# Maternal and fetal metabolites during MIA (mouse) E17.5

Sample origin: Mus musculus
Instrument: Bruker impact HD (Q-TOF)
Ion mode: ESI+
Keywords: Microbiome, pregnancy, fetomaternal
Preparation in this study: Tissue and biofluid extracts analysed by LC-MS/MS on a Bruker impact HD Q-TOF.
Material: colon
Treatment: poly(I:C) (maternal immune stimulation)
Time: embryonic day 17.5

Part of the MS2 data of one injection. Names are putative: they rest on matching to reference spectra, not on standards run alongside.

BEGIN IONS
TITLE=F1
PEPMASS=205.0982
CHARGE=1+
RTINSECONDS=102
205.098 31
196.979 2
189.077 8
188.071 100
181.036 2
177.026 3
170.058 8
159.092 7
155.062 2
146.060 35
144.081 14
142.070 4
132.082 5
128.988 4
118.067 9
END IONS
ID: Level 2: Tryptophan | C11H12N2O2 | [M+H]+ | NC(Cc1c[nH]c2ccccc12)C(=O)O The spectrum does not separate it from O=C(O)CNCc1c[nH]c2ccccc12. Belongs to Organoheterocyclic compounds > Indoles and derivatives.
Peaks:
- 205.098 precursor
- 188.071 C11H10NO2+
- 159.092 C10H11N2+
- 144.081 C10H10N+
- 132.082 C9H10N+
- 118.067 C8H8N+

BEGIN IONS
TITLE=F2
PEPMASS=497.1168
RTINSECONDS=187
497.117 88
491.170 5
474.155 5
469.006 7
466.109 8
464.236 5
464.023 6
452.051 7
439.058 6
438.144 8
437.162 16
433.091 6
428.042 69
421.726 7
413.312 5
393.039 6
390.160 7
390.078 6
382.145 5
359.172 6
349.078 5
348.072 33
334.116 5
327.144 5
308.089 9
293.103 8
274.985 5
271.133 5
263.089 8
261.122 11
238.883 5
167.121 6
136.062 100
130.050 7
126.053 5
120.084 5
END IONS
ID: Unassigned.

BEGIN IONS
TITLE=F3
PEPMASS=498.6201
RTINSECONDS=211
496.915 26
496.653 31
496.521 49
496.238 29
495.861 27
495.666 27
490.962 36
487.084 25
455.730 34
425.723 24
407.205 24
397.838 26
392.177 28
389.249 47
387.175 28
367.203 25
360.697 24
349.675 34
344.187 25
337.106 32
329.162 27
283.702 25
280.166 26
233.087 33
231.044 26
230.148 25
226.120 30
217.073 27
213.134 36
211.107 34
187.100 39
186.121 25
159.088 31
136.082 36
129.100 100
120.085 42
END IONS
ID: No annotation.

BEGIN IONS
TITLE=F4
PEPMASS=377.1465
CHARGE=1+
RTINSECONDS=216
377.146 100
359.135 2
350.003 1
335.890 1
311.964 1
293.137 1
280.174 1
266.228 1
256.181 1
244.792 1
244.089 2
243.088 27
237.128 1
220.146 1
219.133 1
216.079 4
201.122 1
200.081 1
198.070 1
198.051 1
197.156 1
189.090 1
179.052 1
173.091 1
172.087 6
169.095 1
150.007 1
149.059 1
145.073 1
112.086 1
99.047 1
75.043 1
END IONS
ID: Level 3: C17H20N4O6 | [M+H]+ | Riboflavin or isomer | C(O)(C(O)CO)C(O)Cn1c2nc(=O)[nH]c(=O)c-2nc2cc(C)c(C)cc21. Class: Pteridines and derivatives.
Peaks:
- 377.146 precursor
- 216.079 C13H12O3+•
- 172.087 C10H10N3+

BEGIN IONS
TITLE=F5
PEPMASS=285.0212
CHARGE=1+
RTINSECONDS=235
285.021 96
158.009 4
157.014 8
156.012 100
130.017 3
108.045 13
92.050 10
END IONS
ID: [M+H]+ of C10H9ClN4O2S: Sulfachloropyridazine, Nc1ccc(S(=O)(=O)Nc2ccc(Cl)nn2)cc1, or an isomer much like it. Likely class: Benzene and substituted derivatives. (p = 0.95).
Peaks:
- 285.021 precursor
- 156.012 C6H6NO2S+
- 108.045 C6H6NO+
- 92.050 C6H6N+
Possible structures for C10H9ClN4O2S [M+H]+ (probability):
- Sulfachloropyridazine, Nc1ccc(S(=O)(=O)Nc2ccc(Cl)nn2)cc1 46%
- Sulfaclozine, Nc1ccc(S(=O)(=O)Nc2cncc(Cl)n2)cc1 4%
- something else 50%

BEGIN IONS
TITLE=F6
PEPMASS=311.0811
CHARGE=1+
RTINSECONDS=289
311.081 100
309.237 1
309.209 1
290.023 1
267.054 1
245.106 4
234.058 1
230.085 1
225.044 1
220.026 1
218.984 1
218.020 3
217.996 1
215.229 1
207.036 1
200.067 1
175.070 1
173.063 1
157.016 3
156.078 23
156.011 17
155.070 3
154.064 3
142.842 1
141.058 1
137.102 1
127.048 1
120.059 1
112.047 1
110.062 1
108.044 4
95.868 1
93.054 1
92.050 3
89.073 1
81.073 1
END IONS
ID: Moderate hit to Sulfadimethoxine, COc1cc(NS(=O)(=O)c2ccc(N)cc2)nc(OC)n1; C12H14N4O4S as [M+H]+. The formula is firmer than the structure. The spectrum does not separate it from Sulfadoxine (COc1ncnc(NS(=O)(=O)c2ccc(N)cc2)c1OC). Compound class: Benzenoids / Benzene and substituted derivatives.
Peaks:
- 311.081 precursor
- 245.106 C12H13N4O2+
- 156.078 C6H10N3O2+
- 156.011 C4H4N4OS+•
- 155.070 C6H9N3O2+•
- 154.064 C8H10O3+•
- 108.044 C6H6NO+
- 92.050 C6H6N+

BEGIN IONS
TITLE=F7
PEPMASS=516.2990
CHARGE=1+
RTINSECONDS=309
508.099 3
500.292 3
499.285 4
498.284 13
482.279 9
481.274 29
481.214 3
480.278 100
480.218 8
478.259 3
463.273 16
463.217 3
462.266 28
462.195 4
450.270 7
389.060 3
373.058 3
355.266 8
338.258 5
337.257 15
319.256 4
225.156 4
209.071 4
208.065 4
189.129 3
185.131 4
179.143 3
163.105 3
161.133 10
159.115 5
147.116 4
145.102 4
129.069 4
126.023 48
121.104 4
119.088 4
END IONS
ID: Level 3: C26H45NO7S | [M+H]+ | taurohyocholic acid or isomer | CC(CCC(=O)NCCS(=O)(=O)O)C1CCC2C3C(O)C(O)C4CC(O)CCC4(C)C3CCC12C. (Lipids and lipid-like molecules / Steroids and steroid derivatives).
Peaks:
- 480.278 C26H42NO5S+
- 463.273 C23H43O7S+
- 450.270 C25H40NO4S+
- 355.266 C24H35O2+
- 337.257 C21H37OS+
- 126.023 C2H8NO3S+

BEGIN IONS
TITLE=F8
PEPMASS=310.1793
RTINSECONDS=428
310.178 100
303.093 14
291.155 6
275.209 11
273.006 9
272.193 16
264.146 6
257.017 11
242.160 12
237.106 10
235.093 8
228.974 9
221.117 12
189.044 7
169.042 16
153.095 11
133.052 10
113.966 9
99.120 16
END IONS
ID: No annotation.

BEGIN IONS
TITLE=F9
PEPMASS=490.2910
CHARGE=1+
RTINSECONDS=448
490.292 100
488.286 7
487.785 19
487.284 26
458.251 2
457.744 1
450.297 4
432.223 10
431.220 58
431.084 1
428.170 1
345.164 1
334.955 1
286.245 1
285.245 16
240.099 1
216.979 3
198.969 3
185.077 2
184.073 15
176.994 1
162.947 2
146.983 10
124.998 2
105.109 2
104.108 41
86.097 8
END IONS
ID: [M+Na]+ of LPC 14:0, C22H46NO7P. (p = 0.98).
Peaks:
- 490.292 precursor
- 431.220 C19H37NaO7P+
- 285.245 C17H33O3+
- 184.073 C9H12O4+•
- 146.983 C2H5NaO4P+
- 104.108 C5H14NO+
- 86.097 C5H12N+

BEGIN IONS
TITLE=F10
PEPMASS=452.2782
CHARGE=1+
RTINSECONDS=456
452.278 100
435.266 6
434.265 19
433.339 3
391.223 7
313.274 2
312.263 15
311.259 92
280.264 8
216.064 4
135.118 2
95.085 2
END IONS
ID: lysophosphatidylethanolamine; LPE 16:1; C21H42NO7P; [M+H]+.
Peaks:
- 452.278 precursor
- 311.259 C19H35O3+
- 280.264 C18H34NO+
- 216.064 C5H15NO6P+

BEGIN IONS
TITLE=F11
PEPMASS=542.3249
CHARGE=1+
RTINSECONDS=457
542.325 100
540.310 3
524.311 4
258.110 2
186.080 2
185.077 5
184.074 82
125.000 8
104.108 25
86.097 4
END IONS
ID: Lipid: LPC 20:5 (C28H48NO7P, [M+H]+).
Peaks:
- 542.325 precursor
- 184.074 C5H15NO4P+
- 125.000 C2H6O4P+
- 104.108 C5H14NO+
- 86.097 C5H12N+

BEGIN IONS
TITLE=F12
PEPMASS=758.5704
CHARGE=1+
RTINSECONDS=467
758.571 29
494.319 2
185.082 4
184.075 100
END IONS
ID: phosphatidylcholine; PC 34:2; C42H80NO8P; [M+H]+. Only the total of carbons and double bonds is known.
Peaks:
- 758.571 precursor
- 184.075 C5H15NO4P+

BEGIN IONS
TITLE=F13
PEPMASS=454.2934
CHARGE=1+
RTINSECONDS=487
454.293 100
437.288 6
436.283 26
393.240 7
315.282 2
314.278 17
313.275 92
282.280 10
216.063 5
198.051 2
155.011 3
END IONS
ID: Level 3: LPE 16:0 | C21H44NO7P | [M+H]+. Branching and the place of the chain on the backbone are not determined.
Peaks:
- 454.293 precursor
- 436.283 C21H43NO6P+
- 313.275 C19H37O3+
- 282.280 C18H36NO+
- 216.063 C5H15NO6P+

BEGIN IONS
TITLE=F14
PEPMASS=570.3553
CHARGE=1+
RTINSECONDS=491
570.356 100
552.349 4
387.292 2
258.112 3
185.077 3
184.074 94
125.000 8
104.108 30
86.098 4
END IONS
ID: [M+H]+ of LPC 22:5, C30H52NO7P (rule-based lipid annotation).
Peaks:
- 570.356 precursor
- 552.349 C30H51NO6P+
- 184.074 C5H15NO4P+
- 125.000 C2H6O4P+
- 104.108 C5H14NO+
- 86.098 C5H12N+

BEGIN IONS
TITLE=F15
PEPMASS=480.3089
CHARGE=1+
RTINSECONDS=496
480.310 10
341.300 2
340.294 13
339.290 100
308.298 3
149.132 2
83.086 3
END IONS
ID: Lipid: LPE 18:1 (C23H46NO7P, [M+H]+).
Peaks:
- 480.310 precursor
- 339.290 C21H39O3+

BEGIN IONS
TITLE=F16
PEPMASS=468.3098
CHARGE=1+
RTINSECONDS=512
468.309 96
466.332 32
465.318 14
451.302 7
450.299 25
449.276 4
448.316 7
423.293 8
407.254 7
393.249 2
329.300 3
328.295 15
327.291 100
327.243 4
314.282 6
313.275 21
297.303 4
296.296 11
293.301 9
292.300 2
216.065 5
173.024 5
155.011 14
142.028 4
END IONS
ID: [M+H]+ of LPE 17:0, C22H46NO7P (rule-based lipid annotation).
Peaks:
- 468.309 precursor
- 450.299 C22H45NO6P+
- 327.291 C20H39O3+
- 313.275 C19H37O3+
- 296.296 C19H38NO+
- 216.065 C5H15NO6P+
- 155.011 C3H8O5P+
- 142.028 C2H9NO4P+

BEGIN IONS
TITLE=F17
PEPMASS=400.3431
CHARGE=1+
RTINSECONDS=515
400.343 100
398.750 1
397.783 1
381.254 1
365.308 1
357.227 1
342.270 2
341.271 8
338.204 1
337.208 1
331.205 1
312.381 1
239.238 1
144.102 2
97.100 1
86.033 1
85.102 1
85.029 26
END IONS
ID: CAR 16:0, C23H45NO4, [M+H]+; acylcarnitine by its class-specific fragments.
Peaks:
- 400.343 precursor
- 341.271 C20H37O4+
- 144.102 C7H14NO2+
- 85.102 C6H13+
- 85.029 C4H5O2+

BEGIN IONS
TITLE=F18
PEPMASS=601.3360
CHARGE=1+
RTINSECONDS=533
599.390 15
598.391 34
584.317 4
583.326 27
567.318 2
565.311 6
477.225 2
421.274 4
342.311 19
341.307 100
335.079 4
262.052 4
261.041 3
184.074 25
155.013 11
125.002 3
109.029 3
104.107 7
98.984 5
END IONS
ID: [M+H]+ of LPI 18:0, C27H53O12P. (p = 0.94).
Peaks:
- 583.326 C27H52O11P+
- 421.274 C21H42O6P+
- 341.307 C21H41O3+
- 184.074 C9H12O4+•
- 98.984 H4O4P+
